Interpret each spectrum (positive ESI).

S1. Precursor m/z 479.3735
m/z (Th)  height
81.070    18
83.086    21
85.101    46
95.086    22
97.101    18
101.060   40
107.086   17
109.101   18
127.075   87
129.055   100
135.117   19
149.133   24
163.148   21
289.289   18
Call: Fragment formulas: 129.055 C6H9O3+, 127.075 C7H11O2+, 85.101 C6H13+. Tentative composition C29H51O5+. Estimated probability 0.77. tR 9.5 min.

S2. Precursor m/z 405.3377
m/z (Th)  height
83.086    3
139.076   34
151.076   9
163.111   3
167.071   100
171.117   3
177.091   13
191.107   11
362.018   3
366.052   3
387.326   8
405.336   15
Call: The ion is best explained as C26H45O3+. tR 10.5 min.

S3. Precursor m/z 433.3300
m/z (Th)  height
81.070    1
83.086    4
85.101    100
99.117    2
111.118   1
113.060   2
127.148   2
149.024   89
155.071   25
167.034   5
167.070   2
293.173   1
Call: Peaks explained: 149.024 C8H5O3+, 85.101 C6H13+. Likely formula C27H44O4 ([M+H]+, ion C27H45O4+). Estimated probability 0.95. tR 9.8 min.

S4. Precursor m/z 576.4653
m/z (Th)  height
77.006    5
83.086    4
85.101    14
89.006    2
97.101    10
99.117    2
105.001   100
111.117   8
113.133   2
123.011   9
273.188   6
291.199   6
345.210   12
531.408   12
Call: Fragments: 531.408 C30H59O5S+, 105.001 C3H5O2S+, 97.101 C7H13+, 85.101 C6H13+. Composition C32H66NO5S+; not identified further. Likely class: Carboxylic acids and derivatives. Estimated probability 0.96. tR 10.4 min.

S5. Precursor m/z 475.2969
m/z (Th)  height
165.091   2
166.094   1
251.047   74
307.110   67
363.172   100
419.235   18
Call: Assigned ions: 419.235 C24H36O4P+, 363.172 C20H28O4P+, 307.110 C16H20O4P+, 251.047 C12H12O4P+. Likely formula C28H43O4P ([M+H]+, ion C28H44O4P+). Likely class: Organic phosphoric acids and derivatives. Estimated probability 0.99. tR 10.1 min.
Candidates for C28H43O4P [M+H]+, with the chance of each: bis(2,4-ditert-butylphenyl) hydrogen phosphate, CC(C)(C)c1ccc(OP(=O)(O)Oc2ccc(C(C)(C)C)cc2C(C)(C)C)c(C(C)(C)C)c1 0.39; not listed 0.61

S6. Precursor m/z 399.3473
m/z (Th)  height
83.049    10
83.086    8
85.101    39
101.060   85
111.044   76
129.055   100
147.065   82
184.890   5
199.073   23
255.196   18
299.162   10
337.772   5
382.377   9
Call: Peaks explained: 129.055 C6H9O3+, 101.060 C5H9O2+. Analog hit: Di(2-ethylhexyl) adipate | CCCCC(CC)COC(=O)CCCCC(=O)OCC(CC)CCCC | [M+H]+ | delta +28.0313 | +C2H4. So [M+H]+ of C24H46O4. The link is tentative. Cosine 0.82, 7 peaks. tR 9.8 min.

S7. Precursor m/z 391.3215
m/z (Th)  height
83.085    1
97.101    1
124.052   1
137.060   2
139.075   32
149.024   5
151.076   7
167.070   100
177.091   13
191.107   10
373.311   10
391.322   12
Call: Main product ions: 167.070 C9H11O3+, 139.075 C8H11O2+. Likely formula C25H42O3 ([M+H]+, ion C25H43O3+). Estimated probability 0.89. tR 10.2 min.
Candidates for C25H42O3 [M+H]+, with the chance of each: CCCCCCCCCCCCCCCCCC1=C(C)C(=O)C=C(OC)C1=O (in silico) 0.13; not listed 0.87

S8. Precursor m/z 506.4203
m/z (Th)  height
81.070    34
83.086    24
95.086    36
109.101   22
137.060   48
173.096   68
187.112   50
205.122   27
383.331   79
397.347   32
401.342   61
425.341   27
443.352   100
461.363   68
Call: Assigned ions: 461.363 C29H49O4+, 443.352 C29H47O3+, 401.342 C27H45O2+, 187.112 C13H15O+, 173.096 C12H13O+, 137.060 C8H9O2+. Composition C31H56NO4+; not identified further. Estimated probability 0.93. tR 9.7 min.

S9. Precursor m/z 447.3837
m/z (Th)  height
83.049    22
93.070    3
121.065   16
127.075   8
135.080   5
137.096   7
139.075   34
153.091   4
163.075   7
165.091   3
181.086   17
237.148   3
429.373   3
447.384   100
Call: Composition C29H51O3+; not identified further. Estimated probability 1.00. tR 10.0 min.

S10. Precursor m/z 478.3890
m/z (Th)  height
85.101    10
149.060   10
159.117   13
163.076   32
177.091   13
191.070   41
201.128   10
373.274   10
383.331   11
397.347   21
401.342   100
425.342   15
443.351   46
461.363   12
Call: Main product ions: 443.351 C29H47O3+, 401.342 C27H45O2+. Likely formula C29H48O4 ([M+NH4]+, ion C29H52NO4+). Estimated probability 0.97. tR 9.5 min.

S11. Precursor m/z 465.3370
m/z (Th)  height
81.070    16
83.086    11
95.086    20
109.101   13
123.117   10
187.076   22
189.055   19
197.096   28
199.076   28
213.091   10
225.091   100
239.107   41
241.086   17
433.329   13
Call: Tentative composition C31H45O3+. Estimated probability 0.89. tR 10.2 min.
Candidates, with the chance of each: CC(C)=CCCC(C)CCCC(C)CCCC(C)=CCC12OC1(C)C(=O)c1ccccc1C2=O as [M+H]+ (in silico) 0.10; CC(=CC(O)C12OC1(C)C(=O)c1ccccc1C2=O)CCCC(C)CCCC(C)CCCC(C)C as [M+H-H2O]+ 0.03; not listed 0.87

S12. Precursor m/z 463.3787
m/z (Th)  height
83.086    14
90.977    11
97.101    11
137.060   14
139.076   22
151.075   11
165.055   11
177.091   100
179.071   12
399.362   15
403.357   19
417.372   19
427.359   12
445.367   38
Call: Peaks explained: 445.367 C29H49O3+, 177.091 C11H13O2+, 139.076 C8H11O2+. Composition C29H51O4+; not identified further. Estimated probability 0.99. tR 9.9 min.

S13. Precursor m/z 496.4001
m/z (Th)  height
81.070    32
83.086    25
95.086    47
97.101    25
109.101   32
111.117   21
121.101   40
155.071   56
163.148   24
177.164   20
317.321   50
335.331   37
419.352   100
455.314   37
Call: Fragments: 419.352 C27H47O3+, 317.321 C23H41+, 155.071 C8H11O3+, 95.086 C7H11+. Likely formula C29H50O5 ([M+NH4]+, ion C29H54NO5+). Estimated probability 0.93. tR 9.7 min.

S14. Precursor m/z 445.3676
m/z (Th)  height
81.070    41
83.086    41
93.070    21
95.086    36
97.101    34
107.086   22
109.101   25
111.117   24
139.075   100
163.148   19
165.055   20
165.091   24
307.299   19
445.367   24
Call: Fragments: 139.075 C8H11O2+, 109.101 C8H13+, 97.101 C7H13+, 95.086 C7H11+, 83.086 C6H11+, 81.070 C6H9+. Composition C29H49O3+; not identified further. Estimated probability 0.98. tR 9.8 min.

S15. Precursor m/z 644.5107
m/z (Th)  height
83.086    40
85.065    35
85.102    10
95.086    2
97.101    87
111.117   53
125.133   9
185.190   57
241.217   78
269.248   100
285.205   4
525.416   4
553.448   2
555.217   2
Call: Assigned ions: 269.248 C17H33O2+, 241.217 C15H29O2+, 185.190 C12H25O+, 111.117 C8H15+, 97.101 C7H13+, 83.086 C6H11+. Likely formula C36H66O8 ([M+NH4]+, ion C36H70NO8+). Estimated probability 0.98. tR 10.6 min.

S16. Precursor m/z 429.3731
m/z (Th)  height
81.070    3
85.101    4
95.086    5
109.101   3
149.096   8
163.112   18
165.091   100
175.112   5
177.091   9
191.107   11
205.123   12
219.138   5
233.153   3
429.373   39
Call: Peaks explained: 205.123 C13H17O2+, 165.091 C10H13O2+, 163.112 C11H15O+. Composition C29H49O2+; not identified further. Likely class: Prenol lipids. Estimated probability 0.99. tR 10.5 min.

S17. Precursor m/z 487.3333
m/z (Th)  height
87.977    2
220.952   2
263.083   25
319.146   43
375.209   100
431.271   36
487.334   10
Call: Assigned ions: 375.209 C22H32O3P+, 319.146 C18H24O3P+. Likely formula C30H47O3P ([M+H]+, ion C30H48O3P+). Likely class: Benzene and substituted derivatives. Estimated probability 0.98. tR 9.4 min.
Candidates for C30H47O3P [M+H]+, with the chance of each: CCP(=O)(Oc1ccc(C(C)(C)C)cc1C(C)(C)C)Oc1ccc(C(C)(C)C)cc1C(C)(C)C (in silico) 0.08; bis(2,4-ditert-butyl-6-methylphenyl) hydrogen phosphite, Cc1cc(C(C)(C)C)cc(C(C)(C)C)c1OP(O)Oc1c(C)cc(C(C)(C)C)cc1C(C)(C)C 0.06; bis(2,4-ditert-butylphenyl) ethyl phosphite, CCOP(Oc1ccc(C(C)(C)C)cc1C(C)(C)C)Oc1ccc(C(C)(C)C)cc1C(C)(C)C 0.04; bis(2,6-ditert-butyl-4-methylphenyl) hydrogen phosphite, Cc1cc(C(C)(C)C)c(OP(O)Oc2c(C(C)(C)C)cc(C)cc2C(C)(C)C)c(C(C)(C)C)c1 0.04; not listed 0.78

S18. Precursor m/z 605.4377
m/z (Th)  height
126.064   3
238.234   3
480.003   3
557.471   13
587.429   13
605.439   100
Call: Not annotated. tR 10.2 min.

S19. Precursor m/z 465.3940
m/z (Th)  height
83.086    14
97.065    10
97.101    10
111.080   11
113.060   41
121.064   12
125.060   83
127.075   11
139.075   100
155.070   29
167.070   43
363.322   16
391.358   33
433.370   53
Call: Peaks explained: 433.370 C28H49O3+, 139.075 C8H11O2+, 125.060 C7H9O2+. Tentative composition C29H53O4+. Estimated probability 0.53. tR 10.2 min.

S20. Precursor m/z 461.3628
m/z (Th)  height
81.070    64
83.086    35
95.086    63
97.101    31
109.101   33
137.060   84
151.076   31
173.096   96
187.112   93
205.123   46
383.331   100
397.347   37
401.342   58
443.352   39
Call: Fragment formulas: 383.331 C27H43O+, 187.112 C13H15O+, 173.096 C12H13O+, 137.060 C8H9O2+, 95.086 C7H11+, 81.070 C6H9+. Composition C29H49O4+; not identified further. Estimated probability 0.97. tR 9.6 min.

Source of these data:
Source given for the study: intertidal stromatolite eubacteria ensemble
Acquired on: Q Exactive
Preparation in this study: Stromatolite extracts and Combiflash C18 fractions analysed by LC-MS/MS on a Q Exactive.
This injection: setting: intertidal pool
Data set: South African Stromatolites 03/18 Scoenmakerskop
